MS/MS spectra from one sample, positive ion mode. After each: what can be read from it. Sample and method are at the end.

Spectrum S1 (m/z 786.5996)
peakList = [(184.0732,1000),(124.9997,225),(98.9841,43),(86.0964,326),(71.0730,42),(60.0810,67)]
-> Fragments are those of a phosphatidylcholine. Mass fits PC 36:2, C44H84NO8P, as [M+H]+. Retention time: 185 s.
Assigned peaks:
  184.0732: C5H15NO4P+
  124.9997: C2H6O4P+
  98.9841: H4O4P+
  86.0964: C5H12N+
  60.0810: C3H10N+

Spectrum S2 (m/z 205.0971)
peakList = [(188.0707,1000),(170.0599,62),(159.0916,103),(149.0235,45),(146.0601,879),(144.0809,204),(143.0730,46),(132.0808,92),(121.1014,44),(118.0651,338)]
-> C11H12N2O2, seen as [M+H]+. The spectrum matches Tryptophan, NC(Cc1c[nH]c2ccccc12)C(=O)O (MSI level 2). Retention time: 186 s.
Assigned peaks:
  188.0707: C11H10NO2+ loss of NH3
  170.0599: C11H8NO+ loss of H2O + NH3
  159.0916: C10H11N2+ tryptophan immonium
  146.0601: C9H8NO+ loss of C2H5NO
  144.0809: C10H10N+ loss of CH3NO2
  132.0808: C9H10N+ from *Cc1c[nH]c2ccccc12
  118.0651: C8H8N+ from *c1c[nH]c2ccccc12

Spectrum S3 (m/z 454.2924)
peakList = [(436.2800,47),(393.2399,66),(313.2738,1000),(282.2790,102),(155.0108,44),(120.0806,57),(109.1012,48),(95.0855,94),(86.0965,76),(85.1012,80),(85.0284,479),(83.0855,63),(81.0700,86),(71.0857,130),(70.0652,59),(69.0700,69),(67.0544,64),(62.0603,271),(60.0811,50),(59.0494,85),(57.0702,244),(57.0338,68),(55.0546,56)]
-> lysophosphatidylethanolamine; LPE 16:0; C21H44NO7P; [M+H]+. Retention time: 187 s.
Assigned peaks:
  393.2399: C19H38O6P+ loss of C2H7NO
  313.2738: C19H37O3+ loss of C2H8NO4P
  282.2790: C18H36NO+ loss of C3H9O6P
  155.0108: C3H8O5P+
  120.0806: C8H10N+
  109.1012: C8H13+
  95.0855: C7H11+
  85.1012: C6H13+
  85.0284: C4H5O2+
  83.0855: C6H11+
  81.0700: C6H9+
  71.0857: C5H11+
  70.0652: C4H8N+
  69.0700: C5H9+
  67.0544: C5H7+
  62.0603: C2H8NO+
  59.0494: C3H7O+
  57.0702: C4H9+
  57.0338: C3H5O+
  55.0546: C4H7+

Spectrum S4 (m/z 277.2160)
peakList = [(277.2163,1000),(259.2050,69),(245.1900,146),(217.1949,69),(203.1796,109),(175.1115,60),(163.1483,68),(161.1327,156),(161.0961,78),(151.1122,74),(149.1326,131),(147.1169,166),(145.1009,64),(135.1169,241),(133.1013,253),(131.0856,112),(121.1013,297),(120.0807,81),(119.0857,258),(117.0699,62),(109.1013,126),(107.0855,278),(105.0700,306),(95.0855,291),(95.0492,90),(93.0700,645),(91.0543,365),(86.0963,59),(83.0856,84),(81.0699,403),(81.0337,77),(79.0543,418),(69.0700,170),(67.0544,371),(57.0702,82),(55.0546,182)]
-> C18H28O2, seen as [M+H]+: FA 18:4. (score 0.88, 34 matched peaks). Retention time: 188 s.
Assigned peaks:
  277.2163: C18H29O2+ precursor
  259.2050: C18H27O+ loss of H2O
  163.1483: C12H19+ loss of C6H10O2
  161.1327: C12H17+ loss of C6H12O2
  151.1122: C10H15O+ loss of C8H14O
  149.1326: C11H17+ loss of C7H12O2
  147.1169: C11H15+ loss of C7H14O2
  145.1009: C11H13+ loss of C7H16O2
  135.1169: C10H15+ loss of C8H14O2
  133.1013: C10H13+ loss of C8H16O2
  131.0856: C10H11+ loss of C8H18O2
  121.1013: C9H13+ loss of C9H16O2
  119.0857: C9H11+ loss of C9H18O2
  117.0699: C9H9+ loss of C9H20O2
  109.1013: C8H13+ loss of C10H16O2
  107.0855: C8H11+ loss of C10H18O2
  105.0700: C8H9+ loss of C10H20O2
  95.0855: C7H11+ loss of C11H18O2
  95.0492: C6H7O+ loss of C12H22O
  93.0700: C7H9+ loss of C11H20O2
  91.0543: C7H7+ loss of C11H22O2
  83.0856: C6H11+ loss of C12H18O2
  81.0699: C6H9+ loss of C12H20O2
  81.0337: C5H5O+ loss of C13H24O
  79.0543: C6H7+ loss of C12H22O2
  69.0700: C5H9+
  67.0544: C5H7+
  57.0702: C4H9+
  55.0546: C4H7+

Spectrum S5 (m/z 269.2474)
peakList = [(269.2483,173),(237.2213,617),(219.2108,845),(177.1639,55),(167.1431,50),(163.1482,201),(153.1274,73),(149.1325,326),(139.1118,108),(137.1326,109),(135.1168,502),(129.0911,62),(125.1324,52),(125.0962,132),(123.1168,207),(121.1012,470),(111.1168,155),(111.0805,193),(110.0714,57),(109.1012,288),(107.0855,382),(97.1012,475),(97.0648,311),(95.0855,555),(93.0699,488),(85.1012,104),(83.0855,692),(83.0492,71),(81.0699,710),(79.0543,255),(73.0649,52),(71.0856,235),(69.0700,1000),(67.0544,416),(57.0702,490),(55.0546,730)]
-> The ion is C17H33O2+. Class: Fatty Acyls. Estimated probability 1.00. Retention time: 188 s.
Ranked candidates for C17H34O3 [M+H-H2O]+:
  methyl 7-hydroxyhexadecanoate, CCCCCCCCCC(O)CCCCCC(=O)OC: 0.07
  methyl 10-hydroxyhexadecanoate, CCCCCCC(O)CCCCCCCCC(=O)OC: 0.07
  methyl 8-hydroxyhexadecanoate, CCCCCCCCC(O)CCCCCCC(=O)OC: 0.06
  methyl 6-hydroxyhexadecanoate, CCCCCCCCCCC(O)CCCCC(=O)OC: 0.05
  methyl 9-hydroxyhexadecanoate, CCCCCCCC(O)CCCCCCCC(=O)OC: 0.03
  none of these: 0.72
Assigned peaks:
  269.2483: C17H33O2+ precursor
  237.2213: C16H29O+ loss of CH4O
  219.2108: C16H27+ loss of CH6O2
  167.1431: C11H19O+ loss of C6H14O
  153.1274: C10H17O+ loss of C7H16O
  139.1118: C9H15O+ loss of C8H18O
  137.1326: C10H17+ loss of C7H16O2
  135.1168: C10H15+ loss of C7H18O2
  129.0911: C7H13O2+ loss of C10H20
  125.1324: C9H17+ loss of C8H16O2
  125.0962: C8H13O+ loss of C9H20O
  123.1168: C9H15+ loss of C8H18O2
  121.1012: C9H13+ loss of C8H20O2
  111.1168: C8H15+ loss of C9H18O2
  111.0805: C7H11O+ loss of C10H22O
  109.1012: C8H13+ loss of C9H20O2
  107.0855: C8H11+ loss of C9H22O2
  97.1012: C7H13+ loss of C10H20O2
  97.0648: C6H9O+ loss of C11H24O
  95.0855: C7H11+ loss of C10H22O2
  93.0699: C7H9+ loss of C10H24O2
  85.1012: C6H13+ loss of C11H20O2
  83.0855: C6H11+ loss of C11H22O2
  83.0492: C5H7O+ loss of C12H26O
  81.0699: C6H9+ loss of C11H24O2
  79.0543: C6H7+ loss of C11H26O2
  73.0649: C4H9O+ loss of C13H24O
  71.0856: C5H11+ loss of C12H22O2
  69.0700: C5H9+
  67.0544: C5H7+
  57.0702: C4H9+
  55.0546: C4H7+

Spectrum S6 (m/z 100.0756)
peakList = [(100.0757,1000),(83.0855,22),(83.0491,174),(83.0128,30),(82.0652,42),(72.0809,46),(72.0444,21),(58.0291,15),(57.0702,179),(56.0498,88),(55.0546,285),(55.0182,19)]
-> The ion is C5H10NO+. Estimated probability 1.00. Retention time: 188 s.
Assigned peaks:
  100.0757: C5H10NO+ precursor
  83.0491: C5H7O+ loss of NH3
  82.0652: C5H8N+ loss of H2O
  72.0809: C4H10N+ loss of CO
  72.0444: C3H6NO+ loss of C2H4
  58.0291: C2H4NO+ loss of C3H6
  57.0702: C4H9+ loss of HNCO
  56.0498: C3H6N+ loss of C2H4O
  55.0546: C4H7+ loss of CH3NO
  55.0182: C3H3O+ loss of C2H7N

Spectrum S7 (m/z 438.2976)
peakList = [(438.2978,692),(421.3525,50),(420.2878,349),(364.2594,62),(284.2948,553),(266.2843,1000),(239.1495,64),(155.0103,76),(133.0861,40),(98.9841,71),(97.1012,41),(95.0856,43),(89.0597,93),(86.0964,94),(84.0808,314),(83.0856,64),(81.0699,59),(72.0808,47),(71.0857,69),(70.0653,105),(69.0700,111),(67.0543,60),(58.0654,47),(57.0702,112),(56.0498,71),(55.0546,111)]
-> Level 3: C21H44NO6P | [M+H]+ | LPE O-16:1 or isomer. The chain is known only by its carbons and double bonds. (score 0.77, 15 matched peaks). Retention time: 189 s.
Assigned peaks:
  438.2978: C21H45NO6P+ precursor
  420.2878: C21H43NO5P+ loss of H2O
  284.2948: C18H38NO+ loss of C3H7O5P
  266.2843: C18H36N+ loss of C3H9O6P
  155.0103: C3H8O5P+
  98.9841: H4O4P+
  97.1012: C7H13+
  95.0856: C7H11+
  84.0808: C5H10N+
  83.0856: C6H11+
  81.0699: C6H9+

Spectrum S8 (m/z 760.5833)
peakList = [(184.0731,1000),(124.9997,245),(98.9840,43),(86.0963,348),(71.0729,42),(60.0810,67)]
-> Fragments are those of a phosphatidylcholine. Mass fits PC 34:1, C42H82NO8P, as [M+H]+. Retention time: 190 s.
Assigned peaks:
  184.0731: C5H15NO4P+
  124.9997: C2H6O4P+
  98.9840: H4O4P+
  86.0963: C5H12N+
  60.0810: C3H10N+

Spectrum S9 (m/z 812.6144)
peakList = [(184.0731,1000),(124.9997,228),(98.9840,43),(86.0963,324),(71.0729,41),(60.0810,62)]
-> PC 38:3, C46H86NO8P, [M+H]+; phosphatidylcholine by its class-specific fragments. Retention time: 190 s.
Assigned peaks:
  184.0731: C5H15NO4P+
  124.9997: C2H6O4P+
  98.9840: H4O4P+
  86.0963: C5H12N+
  60.0810: C3H10N+

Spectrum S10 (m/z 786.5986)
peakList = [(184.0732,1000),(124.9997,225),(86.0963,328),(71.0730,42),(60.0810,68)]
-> [M+H]+ of PC 36:2, C44H84NO8P (rule-based lipid annotation). Retention time: 195 s.
Assigned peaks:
  184.0732: C5H15NO4P+
  124.9997: C2H6O4P+
  86.0963: C5H12N+
  60.0810: C3H10N+

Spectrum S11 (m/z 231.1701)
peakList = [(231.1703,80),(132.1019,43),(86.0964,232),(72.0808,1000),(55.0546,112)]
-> Ion C11H23N2O3+, likely [M+H]+ of C11H22N2O3; structure open. Class: Carboxylic acids and derivatives. Estimated probability 1.00. Retention time: 196 s.
Ranked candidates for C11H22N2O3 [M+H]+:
  Valylleucine, CC(C)CC(NC(=O)C(N)C(C)C)C(=O)O: 0.08
  ValylIsoleucine, CCC(C)C(NC(=O)C(N)C(C)C)C(=O)O: 0.05
  none of these: 0.87
Assigned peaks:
  231.1703: C11H23N2O3+ precursor
  132.1019: C6H14NO2+ loss of C5H9NO
  86.0964: C5H12N+ loss of C6H11NO3
  72.0808: C4H10N+ loss of C7H13NO3
  55.0546: C4H7+ loss of C7H16N2O3

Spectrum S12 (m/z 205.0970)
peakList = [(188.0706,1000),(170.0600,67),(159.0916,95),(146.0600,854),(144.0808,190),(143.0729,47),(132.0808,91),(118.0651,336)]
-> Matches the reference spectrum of Tryptophan. Formula C11H12N2O2, ion [M+H]+, structure NC(Cc1c[nH]c2ccccc12)C(=O)O. Retention time: 197 s.
Assigned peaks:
  188.0706: C11H10NO2+ loss of NH3
  170.0600: C11H8NO+ loss of H2O + NH3
  159.0916: C10H11N2+ tryptophan immonium
  146.0600: C9H8NO+ loss of C2H5NO
  144.0808: C10H10N+ loss of CH3NO2
  132.0808: C9H10N+ from *Cc1c[nH]c2ccccc12
  118.0651: C8H8N+ from *c1c[nH]c2ccccc12

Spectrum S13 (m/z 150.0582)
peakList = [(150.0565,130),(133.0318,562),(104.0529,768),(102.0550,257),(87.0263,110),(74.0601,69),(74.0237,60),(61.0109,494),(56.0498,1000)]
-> C5H11NO2S, seen as [M+H]+. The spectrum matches Methionine, CSCCC(N)C(=O)O (MSI level 2). Retention time: 200 s.
Assigned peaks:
  133.0318: C5H9O2S+ loss of NH3
  104.0529: C4H10NS+ loss of CH2O2
  102.0550: C4H8NO2+ loss of CH4S
  87.0263: C4H7S+ loss of CH5NO2
  74.0601: C3H8NO+ loss of C2H4OS
  74.0237: C2H4NO2+ loss of C3H8S
  61.0109: C2H5S+ loss of C3H7NO2
  56.0498: C3H6N+ loss of C2H6O2S

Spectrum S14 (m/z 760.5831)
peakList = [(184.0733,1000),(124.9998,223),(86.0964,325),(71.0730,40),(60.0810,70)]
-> Lipid: PC 34:1 (C42H82NO8P, [M+H]+). Retention time: 200 s.
Assigned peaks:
  184.0733: C5H15NO4P+
  124.9998: C2H6O4P+
  86.0964: C5H12N+
  60.0810: C3H10N+

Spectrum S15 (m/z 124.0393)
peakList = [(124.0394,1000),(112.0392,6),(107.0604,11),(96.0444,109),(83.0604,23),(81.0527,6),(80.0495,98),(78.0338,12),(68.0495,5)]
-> The ion is C6H6NO2+. Estimated probability 1.00. Retention time: 201 s.
Assigned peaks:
  124.0394: C6H6NO2+ precursor
  96.0444: C5H6NO+ loss of CO
  80.0495: C5H6N+ loss of CO2
  78.0338: C5H4N+ loss of CH2O2
  68.0495: C4H6N+ loss of C2O2

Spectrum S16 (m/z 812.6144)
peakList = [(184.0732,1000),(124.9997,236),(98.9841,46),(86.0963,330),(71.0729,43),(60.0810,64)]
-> [M+H]+ of PC 38:3, C46H86NO8P (rule-based lipid annotation). Retention time: 201 s.
Assigned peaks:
  184.0732: C5H15NO4P+
  124.9997: C2H6O4P+
  98.9841: H4O4P+
  86.0963: C5H12N+
  60.0810: C3H10N+

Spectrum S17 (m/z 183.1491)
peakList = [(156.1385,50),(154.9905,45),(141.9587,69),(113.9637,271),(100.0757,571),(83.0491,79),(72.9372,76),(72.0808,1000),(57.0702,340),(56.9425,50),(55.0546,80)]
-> The ion is C10H19N2O+. Estimated probability 1.00. Retention time: 202 s.
Assigned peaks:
  156.1385: C9H18NO+ loss of HCN
  100.0757: C5H10NO+ loss of C5H9N
  83.0491: C5H7O+ loss of C5H12N2
  72.0808: C4H10N+ loss of C6H9NO
  57.0702: C4H9+ loss of C6H10N2O
  55.0546: C4H7+ loss of C6H12N2O

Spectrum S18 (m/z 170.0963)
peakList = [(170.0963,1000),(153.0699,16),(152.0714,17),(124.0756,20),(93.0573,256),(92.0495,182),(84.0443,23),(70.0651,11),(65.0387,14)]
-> The ion is C12H12N+. Estimated probability 1.00. Retention time: 203 s.
Assigned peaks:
  170.0963: C12H12N+ precursor
  153.0699: C12H9+ loss of NH3
  93.0573: C6H7N+•
  92.0495: C6H6N+ loss of C6H6
  70.0651: C4H8N+ loss of C8H4
  65.0387: C5H5+ loss of C7H7N

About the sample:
Organism: Mus musculus
MS platform: Q Exactive
Run details: treatment: Trypanosoma cruzi infection; time: 89 days post infection; material: cecum tissue; health: Chagas disease; method: reverse phase C8, positive ESI, Q Exactive Plus, ddMS2
Study: Mice GIMap Large-Intestine Positive
MassIVE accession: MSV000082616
